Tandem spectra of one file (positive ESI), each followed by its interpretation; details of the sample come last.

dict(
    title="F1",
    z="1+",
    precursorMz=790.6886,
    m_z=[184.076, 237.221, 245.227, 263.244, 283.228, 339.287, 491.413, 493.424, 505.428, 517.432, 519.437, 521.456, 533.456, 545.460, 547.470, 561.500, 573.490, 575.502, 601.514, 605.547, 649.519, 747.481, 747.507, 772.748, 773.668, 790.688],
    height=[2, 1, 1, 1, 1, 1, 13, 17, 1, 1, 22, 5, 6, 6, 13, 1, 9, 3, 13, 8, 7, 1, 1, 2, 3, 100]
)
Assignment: Lipid: TG 46:3 (C49H88O6, [M+NH4]+). It comes off at 9.7 min.
Peak formulas, by exact mass: 790.688 precursor; 773.668 C49H89O6+ (NH3 lost); 605.547 C39H73O4+ (C10H19NO2 lost); 575.502 C37H67O4+; 573.490 C37H65O4+; 547.470 C35H63O4+; 545.460 C35H61O4+; 533.456 C34H61O4+; 521.456 C33H61O4+; 505.428 C32H57O4+; 493.424 C31H57O4+; 491.413 C31H55O4+; 283.228 C17H31O3+

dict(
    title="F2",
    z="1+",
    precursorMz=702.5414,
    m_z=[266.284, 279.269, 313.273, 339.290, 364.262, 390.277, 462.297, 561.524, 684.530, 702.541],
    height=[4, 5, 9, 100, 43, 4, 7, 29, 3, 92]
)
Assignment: Ion C39H77NO7P+, likely [M+H]+ of C39H76NO7P; structure open. (p = 1.00). It comes off at 7.2 min.
Peak formulas, by exact mass: 702.541 precursor; 561.524 C37H69O3+ (C2H8NO4P lost); 462.297 C23H45NO6P+; 339.290 C21H39O3+; 313.273 C19H37O3+; 279.269 C19H35O+

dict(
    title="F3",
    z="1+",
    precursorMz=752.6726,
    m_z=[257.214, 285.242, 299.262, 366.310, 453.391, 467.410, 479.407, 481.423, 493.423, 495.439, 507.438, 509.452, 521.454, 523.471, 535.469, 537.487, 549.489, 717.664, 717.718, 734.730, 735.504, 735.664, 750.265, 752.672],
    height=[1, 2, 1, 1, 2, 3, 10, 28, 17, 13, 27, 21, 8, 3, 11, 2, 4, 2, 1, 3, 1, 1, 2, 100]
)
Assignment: Lipid: TG 43:1 (C46H86O6, [M+NH4]+). Only the total of carbons and double bonds is known. It comes off at 9.7 min.
Peak formulas, by exact mass: 752.672 precursor; 549.489 C35H65O4+; 537.487 C34H65O4+; 535.469 C34H63O4+; 523.471 C33H63O4+; 521.454 C33H61O4+; 507.438 C32H59O4+; 495.439 C31H59O4+; 493.423 C31H57O4+; 481.423 C30H57O4+; 467.410 C29H55O4+; 453.391 C28H53O4+; 285.242 C17H33O3+

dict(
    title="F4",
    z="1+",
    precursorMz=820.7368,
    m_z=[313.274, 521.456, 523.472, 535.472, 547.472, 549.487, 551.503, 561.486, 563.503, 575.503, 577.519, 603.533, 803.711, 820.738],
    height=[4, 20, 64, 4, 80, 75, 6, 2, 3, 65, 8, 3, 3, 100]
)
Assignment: triacylglycerol; TG 48:2; C51H94O6; [M+NH4]+. Sum composition; the individual chains are not resolved. It comes off at 10.2 min.
Peak formulas, by exact mass: 820.738 precursor; 577.519 C37H69O4+; 575.503 C37H67O4+; 551.503 C35H67O4+; 549.487 C35H65O4+; 547.472 C35H63O4+; 535.472 C34H63O4+; 523.472 C33H63O4+; 521.456 C33H61O4+; 313.274 C19H37O3+

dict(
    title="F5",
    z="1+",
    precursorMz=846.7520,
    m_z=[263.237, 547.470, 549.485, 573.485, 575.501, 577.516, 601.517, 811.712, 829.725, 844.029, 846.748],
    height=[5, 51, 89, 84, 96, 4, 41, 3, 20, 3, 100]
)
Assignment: Lipid: TG 50:3 (C53H96O6, [M+NH4]+). Sum composition; the individual chains are not resolved. It comes off at 10.2 min.
Peak formulas, by exact mass: 846.748 precursor; 829.725 C53H97O6+ (NH3 lost); 601.517 C39H69O4+; 577.516 C37H69O4+; 575.501 C37H67O4+; 573.485 C37H65O4+; 549.485 C35H65O4+; 547.470 C35H63O4+; 263.237 C18H31O+

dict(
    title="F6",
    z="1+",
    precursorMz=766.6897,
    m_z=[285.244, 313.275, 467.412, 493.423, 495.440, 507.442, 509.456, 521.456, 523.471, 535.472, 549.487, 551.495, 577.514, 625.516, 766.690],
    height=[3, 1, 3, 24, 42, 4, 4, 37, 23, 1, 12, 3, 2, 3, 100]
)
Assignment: triacylglycerol; TG 44:1; C47H88O6; [M+NH4]+. It comes off at 9.9 min.
Peak formulas, by exact mass: 766.690 precursor; 549.487 C35H65O4+; 523.471 C33H63O4+; 521.456 C33H61O4+; 509.456 C32H61O4+; 507.442 C32H59O4+; 495.440 C31H59O4+; 493.423 C31H57O4+; 467.412 C29H55O4+; 285.244 C17H33O3+

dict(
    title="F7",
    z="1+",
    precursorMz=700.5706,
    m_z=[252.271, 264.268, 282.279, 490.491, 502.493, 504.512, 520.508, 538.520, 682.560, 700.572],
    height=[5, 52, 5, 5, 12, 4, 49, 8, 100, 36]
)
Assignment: Fragments are those of a hexosylceramide. Mass fits HexCer 18:1;O2/16:0, C40H77NO8, as [M+H]+. It comes off at 6.2 min.
Peak formulas, by exact mass: 700.572 precursor; 682.560 C40H76NO7+ (H2O lost); 538.520 C34H68NO3+ (C6H10O5 lost); 520.508 C34H66NO2+ (C6H12O6 lost); 282.279 C18H36NO+; 264.268 C18H34N+; 252.271 C17H34N+

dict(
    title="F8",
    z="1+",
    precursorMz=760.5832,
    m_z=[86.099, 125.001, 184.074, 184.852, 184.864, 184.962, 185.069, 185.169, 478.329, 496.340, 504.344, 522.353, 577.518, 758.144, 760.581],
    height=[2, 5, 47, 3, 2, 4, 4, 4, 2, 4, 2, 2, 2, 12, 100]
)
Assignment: phosphatidylcholine; PC 34:1; C42H82NO8P; [M+H]+. Only the total of carbons and double bonds is known. It comes off at 6.7 min.
Peak formulas, by exact mass: 760.581 precursor; 577.518 C37H69O4+ (C5H14NO4P lost); 504.344 C26H51NO6P+; 496.340 C24H51NO7P+; 184.074 C5H15NO4P+; 125.001 C2H6O4P+

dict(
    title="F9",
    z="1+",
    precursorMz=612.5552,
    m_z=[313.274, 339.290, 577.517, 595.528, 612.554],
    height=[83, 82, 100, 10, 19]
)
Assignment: [M+NH4]+ of DG 16:0_18:1, C37H70O5 (rule-based lipid annotation). Double-bond positions are not determined. It comes off at 8.0 min.
Peak formulas, by exact mass: 612.554 precursor; 595.528 C37H71O5+ (NH3 lost); 577.517 C37H69O4+ (H2O + NH3 lost); 339.290 C21H39O3+; 313.274 C19H37O3+

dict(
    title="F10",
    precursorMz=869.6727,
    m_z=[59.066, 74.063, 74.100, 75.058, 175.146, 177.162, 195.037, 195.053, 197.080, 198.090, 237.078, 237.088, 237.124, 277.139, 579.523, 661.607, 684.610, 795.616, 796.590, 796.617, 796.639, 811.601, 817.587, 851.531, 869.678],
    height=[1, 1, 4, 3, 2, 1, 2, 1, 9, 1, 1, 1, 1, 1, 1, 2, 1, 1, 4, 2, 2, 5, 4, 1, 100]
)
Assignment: No annotation. It comes off at 9.5 min.

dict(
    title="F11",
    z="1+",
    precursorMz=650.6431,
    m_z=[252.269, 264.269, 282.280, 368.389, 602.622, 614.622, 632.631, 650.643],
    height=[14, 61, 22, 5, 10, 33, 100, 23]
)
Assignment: ceramide; Cer 18:1;O2/24:0; C42H83NO3; [M+H]+. Double-bond positions are not determined. It comes off at 9.0 min.
Peak formulas, by exact mass: 650.643 precursor; 632.631 C42H82NO2+ (H2O lost); 614.622 C42H80NO+ (2 H2O lost); 602.622 C41H80NO+ (CH4O2 lost); 368.389 C24H50NO+; 282.280 C18H36NO+; 264.269 C18H34N+; 252.269 C17H34N+

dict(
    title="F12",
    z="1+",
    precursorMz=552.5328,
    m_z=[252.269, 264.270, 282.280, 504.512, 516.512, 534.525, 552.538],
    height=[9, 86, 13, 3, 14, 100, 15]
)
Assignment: Cer 18:1;O2/17:0, C35H69NO3, [M+H]+; ceramide by its class-specific fragments. Double-bond positions are not determined. It comes off at 7.1 min.
Peak formulas, by exact mass: 552.538 precursor; 534.525 C35H68NO2+ (H2O lost); 516.512 C35H66NO+ (2 H2O lost); 282.280 C18H36NO+; 264.270 C18H34N+; 252.269 C17H34N+

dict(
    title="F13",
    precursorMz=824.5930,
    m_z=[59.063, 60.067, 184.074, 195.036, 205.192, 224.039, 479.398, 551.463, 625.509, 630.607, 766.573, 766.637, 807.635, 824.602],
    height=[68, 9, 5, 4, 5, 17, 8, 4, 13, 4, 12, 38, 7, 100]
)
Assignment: No confident match or formula. It comes off at 9.4 min.

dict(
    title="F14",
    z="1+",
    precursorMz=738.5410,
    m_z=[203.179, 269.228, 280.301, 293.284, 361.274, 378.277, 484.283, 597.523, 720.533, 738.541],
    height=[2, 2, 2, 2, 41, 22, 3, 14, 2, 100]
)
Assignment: Ion C42H77NO7P+, likely [M+H]+ of C42H76NO7P; structure open. (p = 0.99). It comes off at 7.0 min.
Peak formulas, by exact mass: 738.541 precursor; 720.533 C42H75NO6P+ (H2O lost); 597.523 C40H69O3+ (C2H8NO4P lost); 484.283 C25H43NO6P+; 361.274 C23H37O3+; 293.284 C20H37O+; 280.301 C19H38N+; 203.179 C15H23+

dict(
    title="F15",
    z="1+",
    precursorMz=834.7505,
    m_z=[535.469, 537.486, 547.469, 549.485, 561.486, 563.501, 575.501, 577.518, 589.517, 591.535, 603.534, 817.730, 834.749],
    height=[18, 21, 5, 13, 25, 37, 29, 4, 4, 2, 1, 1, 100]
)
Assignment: [M+NH4]+ of TG 49:2, C52H96O6 (rule-based lipid annotation). Sum composition; the individual chains are not resolved. It comes off at 10.3 min.
Peak formulas, by exact mass: 834.749 precursor; 591.535 C38H71O4+; 589.517 C38H69O4+; 577.518 C37H69O4+; 575.501 C37H67O4+; 563.501 C36H67O4+; 561.486 C36H65O4+; 549.485 C35H65O4+; 547.469 C35H63O4+; 537.486 C34H65O4+; 535.469 C34H63O4+

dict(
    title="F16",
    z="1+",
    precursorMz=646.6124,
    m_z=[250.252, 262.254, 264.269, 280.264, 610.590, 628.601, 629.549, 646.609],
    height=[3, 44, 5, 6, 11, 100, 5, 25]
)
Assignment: Ion C42H80NO3+, likely [M+H]+ of C42H79NO3; structure open. Likely class: Sphingolipids. (p = 0.99). It comes off at 8.2 min.
Peak formulas, by exact mass: 646.609 precursor; 628.601 C42H78NO2+ (H2O lost); 610.590 C42H76NO+ (2 H2O lost); 280.264 C18H34NO+; 264.269 C18H34N+; 262.254 C18H32N+

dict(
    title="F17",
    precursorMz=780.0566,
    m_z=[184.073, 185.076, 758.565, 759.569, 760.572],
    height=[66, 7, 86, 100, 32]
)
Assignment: No annotation. It comes off at 6.2 min.

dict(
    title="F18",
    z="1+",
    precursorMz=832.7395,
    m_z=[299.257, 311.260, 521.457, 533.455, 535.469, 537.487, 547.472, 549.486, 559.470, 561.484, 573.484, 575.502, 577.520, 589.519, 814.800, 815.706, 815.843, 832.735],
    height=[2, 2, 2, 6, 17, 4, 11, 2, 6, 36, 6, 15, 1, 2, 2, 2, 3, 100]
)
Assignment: triacylglycerol; TG 49:3; C52H94O6; [M+NH4]+. It comes off at 10.2 min.
Peak formulas, by exact mass: 832.735 precursor; 589.519 C38H69O4+; 575.502 C37H67O4+; 559.470 C36H63O4+; 549.486 C35H65O4+; 547.472 C35H63O4+; 537.487 C34H65O4+; 535.469 C34H63O4+; 533.455 C34H61O4+; 521.457 C33H61O4+; 311.260 C19H35O3+; 299.257 C18H35O3+

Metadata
Source: Mus musculus
Material: Kidney
Health: diabetic
Genotype: db/db diabetic
Method: positive ion mode
Study: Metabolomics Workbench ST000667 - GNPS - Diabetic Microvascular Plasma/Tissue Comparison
